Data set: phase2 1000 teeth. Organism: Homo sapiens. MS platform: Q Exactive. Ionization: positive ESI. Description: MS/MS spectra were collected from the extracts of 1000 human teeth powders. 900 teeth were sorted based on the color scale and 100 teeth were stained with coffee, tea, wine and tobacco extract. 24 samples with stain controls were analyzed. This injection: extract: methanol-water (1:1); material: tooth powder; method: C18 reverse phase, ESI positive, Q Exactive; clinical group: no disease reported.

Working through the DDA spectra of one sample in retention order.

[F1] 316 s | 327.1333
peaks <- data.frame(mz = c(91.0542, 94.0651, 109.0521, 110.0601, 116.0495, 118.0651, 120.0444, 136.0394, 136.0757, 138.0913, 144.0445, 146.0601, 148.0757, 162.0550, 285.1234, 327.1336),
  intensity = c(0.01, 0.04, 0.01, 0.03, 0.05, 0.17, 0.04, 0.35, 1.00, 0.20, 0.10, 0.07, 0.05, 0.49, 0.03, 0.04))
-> Likely formula C18H18N2O4 ([M+H]+, ion C18H19N2O4+). Likely class: Organooxygen compounds. (p = 1.00).
Structure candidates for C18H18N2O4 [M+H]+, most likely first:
  11% CCOc1ccccc1NC(=O)C(=O)Nc1ccccc1C(C)=O (in silico)
  89% other
Fragment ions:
  116.0495 C8H6N+
  118.0651 C8H8N+
  120.0444 C7H6NO+
  136.0394 C7H6NO2+
  136.0757 C8H10NO+
  138.0913 C8H12NO+
  144.0445 C9H6NO+
  146.0601 C9H8NO+
  148.0757 C9H10NO+
  162.0550 C9H8NO2+
  327.1336 C18H19N2O4+ (precursor)

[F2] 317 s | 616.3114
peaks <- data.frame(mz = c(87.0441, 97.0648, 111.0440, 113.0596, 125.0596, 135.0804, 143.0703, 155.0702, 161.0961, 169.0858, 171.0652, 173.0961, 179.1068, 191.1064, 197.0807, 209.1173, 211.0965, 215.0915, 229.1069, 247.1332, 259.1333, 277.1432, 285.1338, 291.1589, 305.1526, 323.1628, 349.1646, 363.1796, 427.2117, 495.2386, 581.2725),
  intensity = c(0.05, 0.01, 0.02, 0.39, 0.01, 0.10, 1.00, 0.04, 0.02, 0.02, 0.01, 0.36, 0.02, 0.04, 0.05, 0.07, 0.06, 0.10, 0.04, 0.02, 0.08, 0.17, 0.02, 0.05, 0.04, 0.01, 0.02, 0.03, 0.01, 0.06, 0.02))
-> Likely formula C33H42O10 ([M+NH4]+, ion C33H46NO10+). (p = 0.95).
Fragment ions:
  87.0441 C4H7O2+
  113.0596 C6H9O2+
  135.0804 C9H11O+
  143.0703 C7H11O3+
  155.0702 C8H11O3+
  173.0961 C12H13O+
  191.1064 C12H15O2+
  197.0807 C10H13O4+
  209.1173 C12H17O3+
  211.0965 C11H15O4+
  215.0915 C10H15O5+
  229.1069 C11H17O5+
  259.1333 C16H19O3+
  277.1432 C16H21O4+
  291.1589 C17H23O4+
  495.2386 C29H35O7+

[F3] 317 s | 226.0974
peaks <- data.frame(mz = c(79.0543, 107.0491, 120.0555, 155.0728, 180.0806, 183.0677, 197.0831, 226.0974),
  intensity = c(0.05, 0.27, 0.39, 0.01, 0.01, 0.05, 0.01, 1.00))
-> C13H11N3O, seen as [M+H]+. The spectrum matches Drometrizole, Cc1ccc(O)c(-n2nc3ccccc3n2)c1 (MSI level 2).
Fragment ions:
  79.0543 C6H7+
  107.0491 C7H7O+ (*c1cc(C)ccc1O)
  120.0555 C6H6N3+ (*n1nc2ccccc2n1)
  183.0677 C12H9NO+•
  226.0974 C13H12N3O+ (precursor)

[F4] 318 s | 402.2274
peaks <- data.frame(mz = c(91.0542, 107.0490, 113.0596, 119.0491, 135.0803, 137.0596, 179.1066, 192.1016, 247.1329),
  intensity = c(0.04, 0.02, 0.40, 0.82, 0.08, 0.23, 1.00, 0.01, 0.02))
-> Ion formula C23H32NO5+; adduct and structure open. (p = 1.00).
Fragment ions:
  113.0596 C6H9O2+
  119.0491 C8H7O+
  135.0803 C9H11O+
  137.0596 C8H9O2+
  179.1066 C11H15O2+

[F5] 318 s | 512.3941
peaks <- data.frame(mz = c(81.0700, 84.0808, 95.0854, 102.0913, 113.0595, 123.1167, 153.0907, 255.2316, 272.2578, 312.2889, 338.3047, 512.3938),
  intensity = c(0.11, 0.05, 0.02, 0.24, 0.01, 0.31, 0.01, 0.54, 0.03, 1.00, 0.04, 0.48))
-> Best ion formula, uncertain: C29H54NO6+. (p = 0.77).
Fragment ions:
  81.0700 C6H9+
  84.0808 C5H10N+
  102.0913 C5H12NO+
  123.1167 C9H15+
  255.2316 C16H31O2+
  312.2889 C19H38NO2+
  338.3047 C21H40NO2+
  512.3938 C29H54NO6+ (precursor)

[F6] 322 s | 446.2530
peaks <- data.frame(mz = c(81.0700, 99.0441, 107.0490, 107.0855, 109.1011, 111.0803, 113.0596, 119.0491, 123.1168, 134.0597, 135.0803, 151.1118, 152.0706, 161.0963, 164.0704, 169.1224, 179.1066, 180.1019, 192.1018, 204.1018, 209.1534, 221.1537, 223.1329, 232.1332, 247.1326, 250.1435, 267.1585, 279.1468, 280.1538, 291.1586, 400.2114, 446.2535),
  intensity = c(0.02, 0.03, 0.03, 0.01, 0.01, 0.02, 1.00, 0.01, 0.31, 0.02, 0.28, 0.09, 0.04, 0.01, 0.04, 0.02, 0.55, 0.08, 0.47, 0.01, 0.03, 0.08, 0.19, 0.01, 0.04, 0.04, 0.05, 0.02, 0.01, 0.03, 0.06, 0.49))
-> Ion formula C25H36NO6+; adduct and structure open. Likely class: Benzene and substituted derivatives. (p = 1.00).
Fragment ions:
  113.0596 C6H9O2+
  123.1168 C9H15+
  135.0803 C9H11O+
  151.1118 C10H15O+
  164.0704 C9H10NO2+
  179.1066 C11H15O2+
  180.1019 C10H14NO2+
  192.1018 C11H14NO2+
  221.1537 C14H21O2+
  223.1329 C13H19O3+
  267.1585 C15H23O4+
  400.2114 C23H30NO5+ (C2H6O lost)
  446.2535 C25H36NO6+ (precursor)

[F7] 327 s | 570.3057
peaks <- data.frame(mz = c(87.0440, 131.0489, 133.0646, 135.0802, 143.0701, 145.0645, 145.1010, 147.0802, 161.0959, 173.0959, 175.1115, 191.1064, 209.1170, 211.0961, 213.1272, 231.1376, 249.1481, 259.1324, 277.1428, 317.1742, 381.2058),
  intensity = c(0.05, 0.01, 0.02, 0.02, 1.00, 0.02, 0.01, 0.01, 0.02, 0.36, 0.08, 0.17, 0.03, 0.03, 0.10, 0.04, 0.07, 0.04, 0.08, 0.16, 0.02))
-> Likely formula C32H40O8 ([M+NH4]+, ion C32H44NO8+). Likely class: Benzene and substituted derivatives. (p = 0.97).
Fragment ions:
  87.0440 C4H7O2+
  143.0701 C7H11O3+
  173.0959 C12H13O+
  175.1115 C12H15O+
  191.1064 C12H15O2+
  213.1272 C15H17O+
  231.1376 C15H19O2+
  249.1481 C15H21O3+
  277.1428 C16H21O4+
  317.1742 C19H25O4+

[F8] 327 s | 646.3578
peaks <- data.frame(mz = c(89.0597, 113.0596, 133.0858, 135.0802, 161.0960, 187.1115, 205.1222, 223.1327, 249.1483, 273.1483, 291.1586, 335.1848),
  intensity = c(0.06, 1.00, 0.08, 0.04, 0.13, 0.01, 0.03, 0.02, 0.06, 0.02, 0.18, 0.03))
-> C35H48O10, [M+NH4]+: C=C(C)C(=O)OCCOCCOCCOc1ccc(C(C)(C)c2ccc(OCCOCCOCCOC(=O)C(=C)C)cc2)cc1 or an isomer (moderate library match).
Fragment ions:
  113.0596 C6H9O2+
  135.0802 C9H11O+
  161.0960 C11H13O+
  205.1222 C13H17O2+
  291.1586 C17H23O4+
  335.1848 C19H27O5+

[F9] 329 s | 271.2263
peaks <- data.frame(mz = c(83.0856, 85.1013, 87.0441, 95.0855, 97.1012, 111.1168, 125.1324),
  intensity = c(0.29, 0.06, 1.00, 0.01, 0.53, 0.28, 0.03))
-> Ion formula C16H31O3+; adduct and structure open. Likely class: Fatty Acyls. (p = 0.99).
Fragment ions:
  83.0856 C6H11+
  85.1013 C6H13+
  87.0441 C4H7O2+
  97.1012 C7H13+
  111.1168 C8H15+

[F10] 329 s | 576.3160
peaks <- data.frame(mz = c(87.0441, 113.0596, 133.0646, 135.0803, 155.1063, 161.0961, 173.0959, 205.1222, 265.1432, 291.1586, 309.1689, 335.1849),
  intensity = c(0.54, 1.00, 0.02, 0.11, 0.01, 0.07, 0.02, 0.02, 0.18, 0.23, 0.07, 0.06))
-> Level 3: related to the [M+NH4]+ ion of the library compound, C=C(C)C(=O)OCCOCCOCCOc1ccc(C(C)(C)c2ccc(OCCOCCOCCOC(=O)C(=C)C)cc2)cc1, with -C4H6O (-70.0419 Da). 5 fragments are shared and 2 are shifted. Likely C31H42O9, observed as [M+NH4]+. The link is tentative.
Fragment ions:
  87.0441 C4H7O2+
  113.0596 C6H9O2+
  135.0803 C9H11O+
  161.0961 C11H13O+
  205.1222 C13H17O2+
  265.1432 C15H21O4+
  291.1586 C17H23O4+
  309.1689 C17H25O5+
  335.1849 C19H27O5+

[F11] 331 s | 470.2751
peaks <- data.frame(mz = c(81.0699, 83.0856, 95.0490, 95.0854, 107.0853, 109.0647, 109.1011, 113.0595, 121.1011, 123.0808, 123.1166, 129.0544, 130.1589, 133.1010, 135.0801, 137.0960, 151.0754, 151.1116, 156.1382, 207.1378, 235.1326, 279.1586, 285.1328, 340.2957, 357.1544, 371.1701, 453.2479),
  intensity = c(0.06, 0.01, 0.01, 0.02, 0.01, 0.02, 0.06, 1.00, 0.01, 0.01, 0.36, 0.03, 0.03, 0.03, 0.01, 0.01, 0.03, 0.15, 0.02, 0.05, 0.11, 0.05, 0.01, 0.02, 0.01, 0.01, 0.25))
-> Likely formula C24H36O8 ([M+NH4]+, ion C24H40NO8+). (p = 0.90).
Fragment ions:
  81.0699 C6H9+
  109.1011 C8H13+
  113.0595 C6H9O2+
  123.1166 C9H15+
  151.1116 C10H15O+
  207.1378 C13H19O2+
  235.1326 C14H19O3+
  279.1586 C16H23O4+
  453.2479 C24H37O8+ (NH3 lost)

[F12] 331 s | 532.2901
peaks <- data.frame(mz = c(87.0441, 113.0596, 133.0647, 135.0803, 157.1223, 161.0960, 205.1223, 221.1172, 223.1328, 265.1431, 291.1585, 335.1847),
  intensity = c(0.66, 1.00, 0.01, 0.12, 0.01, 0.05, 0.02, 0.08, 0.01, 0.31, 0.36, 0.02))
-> Likely formula C29H38O8 ([M+NH4]+, ion C29H42NO8+). (p = 0.99).
Structure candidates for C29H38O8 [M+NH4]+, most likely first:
  22% C=C(C)C(=O)OCCOCCOc1ccc(C(C)(C)c2ccc(OCCOCCOC(C)=O)cc2)cc1 (in silico)
  78% other
Fragment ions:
  87.0441 C4H7O2+
  113.0596 C6H9O2+
  135.0803 C9H11O+
  161.0960 C11H13O+
  221.1172 C13H17O3+
  265.1431 C15H21O4+
  291.1585 C17H23O4+
